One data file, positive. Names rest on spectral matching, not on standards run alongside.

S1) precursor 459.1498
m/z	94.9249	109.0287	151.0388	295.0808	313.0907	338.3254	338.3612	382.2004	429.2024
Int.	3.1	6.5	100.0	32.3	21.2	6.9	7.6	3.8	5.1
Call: The ion is C20H27O12+. Estimated probability 0.95. It comes off at 3.1 min.
Assigned peaks: 313.0907 C14H17O8+ (loss of C6H10O4); 295.0808 C14H15O7+ (loss of C6H12O5); 151.0388 C8H7O3+; 109.0287 C6H5O2+

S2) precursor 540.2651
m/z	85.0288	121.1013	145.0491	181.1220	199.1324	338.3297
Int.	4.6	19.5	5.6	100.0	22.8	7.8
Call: Likely formula C23H38O13 ([M+NH4]+, ion C23H42NO13+). Estimated probability 0.97. It comes off at 3.3 min.
Assigned peaks: 199.1324 C11H19O3+; 181.1220 C11H17O2+; 145.0491 C6H9O4+; 121.1013 C9H13+; 85.0288 C4H5O2+

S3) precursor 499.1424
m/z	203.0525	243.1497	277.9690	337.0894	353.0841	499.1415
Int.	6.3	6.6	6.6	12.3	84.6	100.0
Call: The ion is C20H28NaO13+. Estimated probability 0.97. It comes off at 3.3 min.
Assigned peaks: 499.1415 C20H28NaO13+ precursor; 353.0841 C14H18NaO9+ (loss of C6H10O4); 337.0894 C14H18NaO8+ (loss of C6H10O5); 203.0525 C6H12NaO6+

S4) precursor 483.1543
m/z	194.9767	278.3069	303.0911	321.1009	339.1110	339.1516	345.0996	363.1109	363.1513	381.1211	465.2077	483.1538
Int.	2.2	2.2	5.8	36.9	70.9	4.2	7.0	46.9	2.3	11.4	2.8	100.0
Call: No annotation. It comes off at 3.4 min.

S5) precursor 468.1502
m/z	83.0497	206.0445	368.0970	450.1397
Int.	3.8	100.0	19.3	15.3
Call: Ion formula probably C21H26NO11+. Estimated probability 0.57. It comes off at 3.4 min.
Assigned peaks: 450.1397 C21H24NO10+ (loss of H2O); 368.0970 C16H18NO9+ (loss of C5H8O2); 206.0445 C10H8NO4+

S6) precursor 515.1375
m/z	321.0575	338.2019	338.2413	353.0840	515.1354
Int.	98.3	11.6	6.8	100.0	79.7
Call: The ion is C20H28NaO14+. Estimated probability 0.92. It comes off at 3.4 min.
Assigned peaks: 515.1354 C20H28NaO14+ precursor; 353.0840 C14H18NaO9+ (loss of C6H10O5); 321.0575 C13H14NaO8+ (loss of C7H14O6)

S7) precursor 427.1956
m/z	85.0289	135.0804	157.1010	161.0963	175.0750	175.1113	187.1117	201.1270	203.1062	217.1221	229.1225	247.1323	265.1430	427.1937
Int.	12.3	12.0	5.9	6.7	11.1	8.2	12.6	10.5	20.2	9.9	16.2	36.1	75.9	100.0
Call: Unassigned. It comes off at 3.4 min.

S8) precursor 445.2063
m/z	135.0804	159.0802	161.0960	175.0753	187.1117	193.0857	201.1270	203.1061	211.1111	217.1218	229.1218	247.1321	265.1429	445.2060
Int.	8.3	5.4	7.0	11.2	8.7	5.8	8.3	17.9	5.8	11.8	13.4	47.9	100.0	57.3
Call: C21H32O10, [M+H]+: CC(C=CC1(O)C2(C)COC1(C)CC(OC1OC(CO)C(O)C(O)C1O)C2)=CC(=O)O or an isomer (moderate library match). It comes off at 3.4 min.
Assigned peaks: 445.2060 C21H33O10+ precursor; 265.1429 C15H21O4+ (loss of C6H12O6); 247.1321 C15H19O3+ (loss of C6H14O7); 229.1218 C15H17O2+; 217.1218 C14H17O2+; 211.1111 C15H15O+; 193.0857 C11H13O3+; 187.1117 C13H15O+

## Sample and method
Species: Haworthiopsis reinwardtii
Acquired on: Orbitrap Fusion
Setting: botanical garden, adult live plants
Material: leaf
Dataset: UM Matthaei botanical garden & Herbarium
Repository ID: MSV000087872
